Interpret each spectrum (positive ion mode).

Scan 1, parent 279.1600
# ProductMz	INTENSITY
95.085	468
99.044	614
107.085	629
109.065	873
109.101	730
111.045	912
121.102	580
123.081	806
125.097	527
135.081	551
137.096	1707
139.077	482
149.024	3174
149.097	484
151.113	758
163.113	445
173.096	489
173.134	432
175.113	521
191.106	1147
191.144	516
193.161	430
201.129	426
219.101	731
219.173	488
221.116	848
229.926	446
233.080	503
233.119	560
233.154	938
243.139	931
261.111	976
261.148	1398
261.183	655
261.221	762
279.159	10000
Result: Likely formula C16H22O4 ([M+H]+, ion C16H23O4+). Confidence 1.00. Retention 1.6 min.
Possible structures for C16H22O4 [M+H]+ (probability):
  Dibutyl phthalate, CCCCOC(=O)c1ccccc1C(=O)OCCCC: 0.14
  not listed: 0.86
Fragment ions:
  95.085: C7H11+
  99.044: C5H7O2+
  107.085: C8H11+
  109.065: C7H9O+
  109.101: C8H13+
  111.045: C6H7O2+
  121.102: C9H13+
  123.081: C8H11O+
  125.097: C8H13O+
  135.081: C9H11O+
  137.096: C9H13O+
  139.077: C8H11O2+
  149.024: C8H5O3+
  149.097: C10H13O+
  151.113: C10H15O+
  163.113: C11H15O+
  173.096: C12H13O+
  173.134: C13H17+
  175.113: C12H15O+
  191.106: C12H15O2+ (C4H8O2 lost)
  191.144: C13H19O+ (C3H4O3 lost)
  201.129: C14H17O+ (C2H6O3 lost)
  233.119: C14H17O3+ (C2H6O lost)
  233.154: C15H21O2+ (CH2O2 lost)
  243.139: C16H19O2+ (2 H2O lost)
  279.159: C16H23O4+ (precursor)

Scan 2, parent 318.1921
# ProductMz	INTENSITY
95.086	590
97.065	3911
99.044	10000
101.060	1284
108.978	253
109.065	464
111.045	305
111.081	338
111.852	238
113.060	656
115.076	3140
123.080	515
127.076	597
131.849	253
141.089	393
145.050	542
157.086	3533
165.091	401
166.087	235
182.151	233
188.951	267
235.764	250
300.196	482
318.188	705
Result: Likely formula C15H24O6 ([M+NH4]+, ion C15H28NO6+). Confidence 0.92. Retention 1.7 min.
Fragment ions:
  95.086: C7H11+
  97.065: C6H9O+
  99.044: C5H7O2+
  101.060: C5H9O2+
  109.065: C7H9O+
  113.060: C6H9O2+
  115.076: C6H11O2+
  123.080: C8H11O+
  127.076: C7H11O2+
  145.050: C6H9O4+
  157.086: C8H13O3+
  165.091: C10H13O2+

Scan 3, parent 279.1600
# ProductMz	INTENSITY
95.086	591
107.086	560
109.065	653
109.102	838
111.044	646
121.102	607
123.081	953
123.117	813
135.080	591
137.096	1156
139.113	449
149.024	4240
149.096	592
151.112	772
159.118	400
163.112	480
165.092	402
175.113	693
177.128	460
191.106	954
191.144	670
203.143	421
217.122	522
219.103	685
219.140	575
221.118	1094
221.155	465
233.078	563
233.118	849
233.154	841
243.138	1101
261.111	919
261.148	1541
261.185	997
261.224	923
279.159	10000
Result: Likely formula C16H22O4 ([M+H]+, ion C16H23O4+). Confidence 0.95. Retention 2.0 min.
Possible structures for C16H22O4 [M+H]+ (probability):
  Dibutyl phthalate, CCCCOC(=O)c1ccccc1C(=O)OCCCC: 0.14
  not listed: 0.86
Fragment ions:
  95.086: C7H11+
  107.086: C8H11+
  109.065: C7H9O+
  109.102: C8H13+
  111.044: C6H7O2+
  121.102: C9H13+
  123.081: C8H11O+
  123.117: C9H15+
  135.080: C9H11O+
  137.096: C9H13O+
  139.113: C9H15O+
  149.024: C8H5O3+
  149.096: C10H13O+
  151.112: C10H15O+
  159.118: C12H15+
  163.112: C11H15O+
  165.092: C10H13O2+
  175.113: C12H15O+
  177.128: C12H17O+
  191.144: C13H19O+ (C3H4O3 lost)
  203.143: C14H19O+ (C2H4O3 lost)
  217.122: C14H17O2+ (C2H6O2 lost)
  219.103: C13H15O3+ (C3H8O lost)
  221.118: C13H17O3+ (C3H6O lost)
  221.155: C14H21O2+ (C2H2O2 lost)
  233.118: C14H17O3+ (C2H6O lost)
  233.154: C15H21O2+ (CH2O2 lost)
  243.138: C16H19O2+ (2 H2O lost)
  279.159: C16H23O4+ (precursor)

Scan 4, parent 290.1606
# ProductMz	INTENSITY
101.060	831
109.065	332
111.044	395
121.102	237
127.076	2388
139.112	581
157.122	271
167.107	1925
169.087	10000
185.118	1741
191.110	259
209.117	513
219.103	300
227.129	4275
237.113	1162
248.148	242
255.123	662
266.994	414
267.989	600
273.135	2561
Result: Likely formula C13H20O6 ([M+NH4]+, ion C13H24NO6+). Confidence 0.91. Retention 2.0 min.
Possible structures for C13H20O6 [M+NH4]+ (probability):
  6,8-dioxotridecanedioic acid, O=C(O)CCCCC(=O)CC(=O)CCCCC(=O)O: 0.05
  CCC1CC(=O)OC(C)CC(=O)OC(C)CC(=O)O1: 0.03
  CC(C)(CC(=O)CC(=O)CC(C)(C)C(=O)O)C(=O)O (in silico): 0.03
  not listed: 0.89
Fragment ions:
  101.060: C5H9O2+
  127.076: C7H11O2+
  139.112: C9H15O+
  167.107: C10H15O2+
  169.087: C9H13O3+
  185.118: C10H17O3+
  209.117: C12H17O3+ (CH7NO3 lost)
  227.129: C12H19O4+ (CH5NO2 lost)
  237.113: C13H17O4+ (2 H2O + NH3 lost)
  255.123: C13H19O5+ (H2O + NH3 lost)
  273.135: C13H21O6+ (NH3 lost)

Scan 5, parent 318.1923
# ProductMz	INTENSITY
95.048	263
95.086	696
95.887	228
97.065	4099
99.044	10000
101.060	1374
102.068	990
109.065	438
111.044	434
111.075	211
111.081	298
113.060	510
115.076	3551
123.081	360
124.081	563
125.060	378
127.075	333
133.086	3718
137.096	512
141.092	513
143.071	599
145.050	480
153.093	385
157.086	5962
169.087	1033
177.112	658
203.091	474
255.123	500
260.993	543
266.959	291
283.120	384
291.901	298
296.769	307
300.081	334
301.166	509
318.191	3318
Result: Ion formula C15H28NO6+; adduct and structure open. Confidence 0.99. Retention 2.2 min.
Fragment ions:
  95.086: C7H11+
  97.065: C6H9O+
  99.044: C5H7O2+
  101.060: C5H9O2+
  109.065: C7H9O+
  111.044: C6H7O2+
  113.060: C6H9O2+
  115.076: C6H11O2+
  133.086: C6H13O3+
  137.096: C9H13O+
  141.092: C8H13O2+
  143.071: C7H11O3+
  145.050: C6H9O4+
  157.086: C8H13O3+
  169.087: C9H13O3+
  177.112: C8H17O4+
  203.091: C9H15O5+
  301.166: C15H25O6+ (NH3 lost)
  318.191: C15H28NO6+ (precursor)

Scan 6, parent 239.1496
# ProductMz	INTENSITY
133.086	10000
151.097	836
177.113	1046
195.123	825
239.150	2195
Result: pentaethylene glycol, OCCOCCOCCOCCOCCO; C10H22O6, [M+H]+. No standard was run. Confidence 0.93. Retention 2.4 min.
Possible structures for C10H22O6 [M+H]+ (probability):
  pentaethylene glycol, OCCOCCOCCOCCOCCO: 0.93
  not listed: 0.07
Fragment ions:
  133.086: C6H13O3+
  151.097: C6H15O4+ (C4H8O2 lost)
  177.113: C8H17O4+ (C2H6O2 lost)
  195.123: C8H19O5+ (C2H4O lost)
  239.150: C10H23O6+ (precursor)

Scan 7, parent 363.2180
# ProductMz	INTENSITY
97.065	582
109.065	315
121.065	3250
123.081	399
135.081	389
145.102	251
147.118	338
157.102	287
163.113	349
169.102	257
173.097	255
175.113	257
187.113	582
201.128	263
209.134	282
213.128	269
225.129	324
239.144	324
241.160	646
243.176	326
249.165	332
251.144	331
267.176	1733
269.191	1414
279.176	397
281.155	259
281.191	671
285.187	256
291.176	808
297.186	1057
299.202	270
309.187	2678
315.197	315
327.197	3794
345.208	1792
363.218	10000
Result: [M+H]+ of Hydrocortisone (C21H30O5); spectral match. CC12CCC(=O)C=C1CCC1C2C(O)CC2(C)C1CCC2(O)C(=O)CO. Retention 2.9 min.
Fragment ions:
  97.065: C6H9O+
  109.065: C7H9O+
  121.065: C8H9O+
  123.081: C8H11O+
  135.081: C9H11O+
  145.102: C11H13+
  147.118: C11H15+
  157.102: C12H13+
  163.113: C11H15O+
  169.102: C13H13+
  173.097: C12H13O+
  175.113: C12H15O+
  187.113: C13H15O+
  201.128: C14H17O+
  213.128: C15H17O+
  241.160: C17H21O+
  243.176: C17H23O+
  249.165: C19H21+
  251.144: C18H19O+
  267.176: C19H23O+ (C2H8O4 lost)
  269.191: C19H25O+ (C2H6O4 lost)
  279.176: C20H23O+ (CH8O4 lost)
  281.191: C20H25O+ (CH6O4 lost)
  285.187: C19H25O2+ (C2H6O3 lost)
  291.176: C21H23O+ (H8O4 lost)
  297.186: C20H25O2+ (CH6O3 lost)
  299.202: C20H27O2+ (CH2O2 + H2O lost)
  309.187: C21H25O2+ (3 H2O lost)
  315.197: C20H27O3+ (CH4O2 lost)
  327.197: C21H27O3+ (2 H2O lost)
  345.208: C21H29O4+ (H2O lost)
  363.218: C21H31O5+ (precursor)

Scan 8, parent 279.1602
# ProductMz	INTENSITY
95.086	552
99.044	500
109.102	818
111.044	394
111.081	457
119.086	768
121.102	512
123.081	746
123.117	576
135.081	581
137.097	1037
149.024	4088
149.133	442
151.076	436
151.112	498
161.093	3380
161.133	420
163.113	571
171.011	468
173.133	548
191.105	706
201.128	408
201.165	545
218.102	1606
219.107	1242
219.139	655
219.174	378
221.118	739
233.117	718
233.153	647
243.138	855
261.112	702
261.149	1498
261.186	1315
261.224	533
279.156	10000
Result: Ion formula C16H23O4+; adduct and structure open. Confidence 1.00. Retention 3.1 min.
Fragment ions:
  95.086: C7H11+
  99.044: C5H7O2+
  109.102: C8H13+
  111.044: C6H7O2+
  111.081: C7H11O+
  119.086: C9H11+
  121.102: C9H13+
  123.081: C8H11O+
  123.117: C9H15+
  135.081: C9H11O+
  137.097: C9H13O+
  149.024: C8H5O3+
  149.133: C11H17+
  151.076: C9H11O2+
  151.112: C10H15O+
  161.133: C12H17+
  163.113: C11H15O+
  173.133: C13H17+
  201.128: C14H17O+ (C2H6O3 lost)
  201.165: C15H21+ (CH2O4 lost)
  219.139: C14H19O2+ (C2H4O2 lost)
  221.118: C13H17O3+ (C3H6O lost)
  261.149: C16H21O3+ (H2O lost)

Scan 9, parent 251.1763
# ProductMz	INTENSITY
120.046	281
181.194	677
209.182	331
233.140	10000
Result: Unknown. Retention 3.2 min.

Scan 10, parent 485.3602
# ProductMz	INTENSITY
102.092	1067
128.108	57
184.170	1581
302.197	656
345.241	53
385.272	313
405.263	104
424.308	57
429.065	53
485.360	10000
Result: Likely formula C26H48N2O6 ([M+H]+, ion C26H49N2O6+). Confidence 0.99. Retention 3.2 min.
Possible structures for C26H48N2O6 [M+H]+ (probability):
  CC1(C)CC(OC(=O)CCC(=O)OC2CC(C)(C)N(CCO)C(C)(C)C2)CC(C)(C)N1CCO: 0.49
  CCON1C(C)(C)CC(OC(=O)CCC(=O)OC2CC(C)(C)N(OCC)C(C)(C)C2)CC1(C)C: 0.05
  not listed: 0.46
Fragment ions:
  102.092: C5H12NO+
  184.170: C11H22NO+
  302.197: C15H28NO5+
  385.272: C20H37N2O5+
  485.360: C26H49N2O6+ (precursor)

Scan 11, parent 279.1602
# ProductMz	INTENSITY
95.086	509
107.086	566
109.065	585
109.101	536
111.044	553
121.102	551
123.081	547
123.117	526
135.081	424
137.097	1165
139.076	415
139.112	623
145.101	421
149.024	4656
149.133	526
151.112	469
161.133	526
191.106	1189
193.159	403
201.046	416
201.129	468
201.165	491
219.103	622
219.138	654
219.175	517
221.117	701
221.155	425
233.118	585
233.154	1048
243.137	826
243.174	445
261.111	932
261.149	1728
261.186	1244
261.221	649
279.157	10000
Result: Ion formula C16H23O4+; adduct and structure open. Confidence 1.00. Retention 3.3 min.
Fragment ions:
  95.086: C7H11+
  107.086: C8H11+
  109.065: C7H9O+
  109.101: C8H13+
  111.044: C6H7O2+
  121.102: C9H13+
  123.081: C8H11O+
  123.117: C9H15+
  135.081: C9H11O+
  137.097: C9H13O+
  139.076: C8H11O2+
  139.112: C9H15O+
  145.101: C11H13+
  149.024: C8H5O3+
  149.133: C11H17+
  151.112: C10H15O+
  161.133: C12H17+
  193.159: C13H21O+ (C3H2O3 lost)
  201.129: C14H17O+ (C2H6O3 lost)
  201.165: C15H21+ (CH2O4 lost)
  219.103: C13H15O3+ (C3H8O lost)
  219.138: C14H19O2+ (C2H4O2 lost)
  221.117: C13H17O3+ (C3H6O lost)
  221.155: C14H21O2+ (C2H2O2 lost)
  233.118: C14H17O3+ (C2H6O lost)
  233.154: C15H21O2+ (CH2O2 lost)
  261.149: C16H21O3+ (H2O lost)

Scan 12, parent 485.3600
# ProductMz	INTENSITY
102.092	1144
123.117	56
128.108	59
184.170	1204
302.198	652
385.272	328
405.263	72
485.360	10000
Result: Likely formula C26H48N2O6 ([M+H]+, ion C26H49N2O6+). Confidence 0.99. Retention 3.4 min.
Possible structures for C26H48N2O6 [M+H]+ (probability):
  CC1(C)CC(OC(=O)CCC(=O)OC2CC(C)(C)N(CCO)C(C)(C)C2)CC(C)(C)N1CCO: 0.49
  CCON1C(C)(C)CC(OC(=O)CCC(=O)OC2CC(C)(C)N(OCC)C(C)(C)C2)CC1(C)C: 0.05
  not listed: 0.46
Fragment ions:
  102.092: C5H12NO+
  123.117: C9H15+
  128.108: C7H14NO+
  184.170: C11H22NO+
  302.198: C15H28NO5+
  385.272: C20H37N2O5+
  485.360: C26H49N2O6+ (precursor)

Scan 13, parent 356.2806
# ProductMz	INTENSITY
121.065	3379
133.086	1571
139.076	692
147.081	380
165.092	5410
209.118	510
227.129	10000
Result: Ion formula C20H38NO4+; adduct and structure open. Confidence 1.00. Retention 3.6 min.
Fragment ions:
  121.065: C8H9O+
  139.076: C8H11O2+
  165.092: C10H13O2+
  227.129: C12H19O4+

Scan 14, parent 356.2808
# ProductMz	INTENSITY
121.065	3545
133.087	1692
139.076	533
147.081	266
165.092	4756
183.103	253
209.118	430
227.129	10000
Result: Ion formula C20H38NO4+; adduct and structure open. Class: Benzene and substituted derivatives. Confidence 1.00. Retention 3.9 min.
Fragment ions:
  121.065: C8H9O+
  139.076: C8H11O2+
  165.092: C10H13O2+
  227.129: C12H19O4+

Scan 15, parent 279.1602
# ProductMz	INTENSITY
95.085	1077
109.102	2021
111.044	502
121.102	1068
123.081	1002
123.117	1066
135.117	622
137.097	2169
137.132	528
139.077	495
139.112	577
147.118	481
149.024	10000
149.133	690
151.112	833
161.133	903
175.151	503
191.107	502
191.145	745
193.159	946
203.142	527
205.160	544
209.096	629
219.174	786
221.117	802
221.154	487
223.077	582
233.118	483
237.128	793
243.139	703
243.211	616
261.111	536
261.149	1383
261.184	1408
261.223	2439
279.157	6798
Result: Likely formula C16H22O4 ([M+H]+, ion C16H23O4+). Class: Benzene and substituted derivatives. Confidence 0.94. Retention 4.8 min.
Possible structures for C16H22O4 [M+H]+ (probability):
  Dibutyl phthalate, CCCCOC(=O)c1ccccc1C(=O)OCCCC: 0.30
  Diisobutyl phthalate, CC(C)COC(=O)c1ccccc1C(=O)OCC(C)C: 0.07
  MEHP, CCCCC(CC)COC(=O)c1ccccc1C(=O)O: 0.06
  Octyl hydrogen phthalate, CCCCCCCCOC(=O)c1ccccc1C(=O)O: 0.05
  not listed: 0.52
Fragment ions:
  95.085: C7H11+
  109.102: C8H13+
  111.044: C6H7O2+
  121.102: C9H13+
  123.081: C8H11O+
  123.117: C9H15+
  135.117: C10H15+
  137.097: C9H13O+
  137.132: C10H17+
  139.077: C8H11O2+
  139.112: C9H15O+
  149.024: C8H5O3+
  149.133: C11H17+
  151.112: C10H15O+
  161.133: C12H17+
  191.107: C12H15O2+ (C4H8O2 lost)
  193.159: C13H21O+ (C3H2O3 lost)
  205.160: C14H21O+ (C2H2O3 lost)
  209.096: C15H13O+ (CH10O3 lost)
  221.154: C14H21O2+ (C2H2O2 lost)
  233.118: C14H17O3+ (C2H6O lost)
  243.139: C16H19O2+ (2 H2O lost)
  261.149: C16H21O3+ (H2O lost)

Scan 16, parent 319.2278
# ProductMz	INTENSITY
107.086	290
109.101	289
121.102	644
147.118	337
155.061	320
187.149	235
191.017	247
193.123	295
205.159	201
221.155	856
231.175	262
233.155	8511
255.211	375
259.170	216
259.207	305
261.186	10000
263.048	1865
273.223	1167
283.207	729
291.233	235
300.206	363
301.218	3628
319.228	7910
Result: Ion formula C20H31O3+; adduct and structure open. Confidence 1.00. Retention 4.8 min.
Fragment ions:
  121.102: C9H13+
  221.155: C14H21O2+ (C6H10O lost)
  233.155: C15H21O2+ (C5H10O lost)
  261.186: C17H25O2+ (C3H6O lost)
  273.223: C19H29O+ (CH2O2 lost)
  283.207: C20H27O+ (2 H2O lost)
  301.218: C20H29O2+ (H2O lost)
  319.228: C20H31O3+ (precursor)

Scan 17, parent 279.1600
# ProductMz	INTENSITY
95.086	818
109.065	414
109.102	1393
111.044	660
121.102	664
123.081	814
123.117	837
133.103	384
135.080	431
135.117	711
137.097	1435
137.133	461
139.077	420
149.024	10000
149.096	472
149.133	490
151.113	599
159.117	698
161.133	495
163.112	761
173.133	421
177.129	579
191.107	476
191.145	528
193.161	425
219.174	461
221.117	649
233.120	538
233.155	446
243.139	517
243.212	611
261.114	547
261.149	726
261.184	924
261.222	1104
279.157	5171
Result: Likely formula C16H22O4 ([M+H]+, ion C16H23O4+). Confidence 0.94. Retention 4.9 min.
Possible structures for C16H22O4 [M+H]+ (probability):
  Dibutyl phthalate, CCCCOC(=O)c1ccccc1C(=O)OCCCC: 0.30
  Diisobutyl phthalate, CC(C)COC(=O)c1ccccc1C(=O)OCC(C)C: 0.07
  MEHP, CCCCC(CC)COC(=O)c1ccccc1C(=O)O: 0.06
  Octyl hydrogen phthalate, CCCCCCCCOC(=O)c1ccccc1C(=O)O: 0.05
  not listed: 0.52
Fragment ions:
  95.086: C7H11+
  109.065: C7H9O+
  109.102: C8H13+
  111.044: C6H7O2+
  121.102: C9H13+
  123.081: C8H11O+
  123.117: C9H15+
  135.117: C10H15+
  137.097: C9H13O+
  137.133: C10H17+
  139.077: C8H11O2+
  149.024: C8H5O3+
  149.133: C11H17+
  151.113: C10H15O+
  159.117: C12H15+
  161.133: C12H17+
  163.112: C11H15O+
  173.133: C13H17+
  177.129: C12H17O+
  191.107: C12H15O2+ (C4H8O2 lost)
  191.145: C13H19O+ (C3H4O3 lost)
  221.117: C13H17O3+ (C3H6O lost)
  233.155: C15H21O2+ (CH2O2 lost)
  243.139: C16H19O2+ (2 H2O lost)
  261.149: C16H21O3+ (H2O lost)
  279.157: C16H23O4+ (precursor)

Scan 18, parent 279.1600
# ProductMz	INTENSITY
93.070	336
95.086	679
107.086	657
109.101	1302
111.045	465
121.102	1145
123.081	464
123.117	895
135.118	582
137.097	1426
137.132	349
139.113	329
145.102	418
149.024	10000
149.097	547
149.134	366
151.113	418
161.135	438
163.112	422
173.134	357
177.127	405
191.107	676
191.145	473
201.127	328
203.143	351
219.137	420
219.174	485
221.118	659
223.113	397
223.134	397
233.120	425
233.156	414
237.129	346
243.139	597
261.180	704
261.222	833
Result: Likely formula C16H22O4 ([M+H]+, ion C16H23O4+). Class: Benzene and substituted derivatives. Confidence 0.94. Retention 5.1 min.
Possible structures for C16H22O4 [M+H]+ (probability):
  Dibutyl phthalate, CCCCOC(=O)c1ccccc1C(=O)OCCCC: 0.30
  Diisobutyl phthalate, CC(C)COC(=O)c1ccccc1C(=O)OCC(C)C: 0.07
  MEHP, CCCCC(CC)COC(=O)c1ccccc1C(=O)O: 0.06
  Octyl hydrogen phthalate, CCCCCCCCOC(=O)c1ccccc1C(=O)O: 0.05
  not listed: 0.52
Fragment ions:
  95.086: C7H11+
  107.086: C8H11+
  109.101: C8H13+
  111.045: C6H7O2+
  121.102: C9H13+
  123.081: C8H11O+
  123.117: C9H15+
  135.118: C10H15+
  137.097: C9H13O+
  145.102: C11H13+
  149.024: C8H5O3+
  149.097: C10H13O+
  151.113: C10H15O+
  163.112: C11H15O+
  191.107: C12H15O2+ (C4H8O2 lost)
  191.145: C13H19O+ (C3H4O3 lost)
  221.118: C13H17O3+ (C3H6O lost)
  243.139: C16H19O2+ (2 H2O lost)

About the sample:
Instrument: LTQ Velos ETD
Preparation in this study: Modified Folch (MPLEx) extraction of 200 µL CSF; lipids reconstituted in methanol, CSH C18 UPLC, Velos-ETD Orbitrap, positive mode, HCD and CID fragmentation.
Method: lipidomics LC-MS/MS positive mode
Run type: pooled QC
Study: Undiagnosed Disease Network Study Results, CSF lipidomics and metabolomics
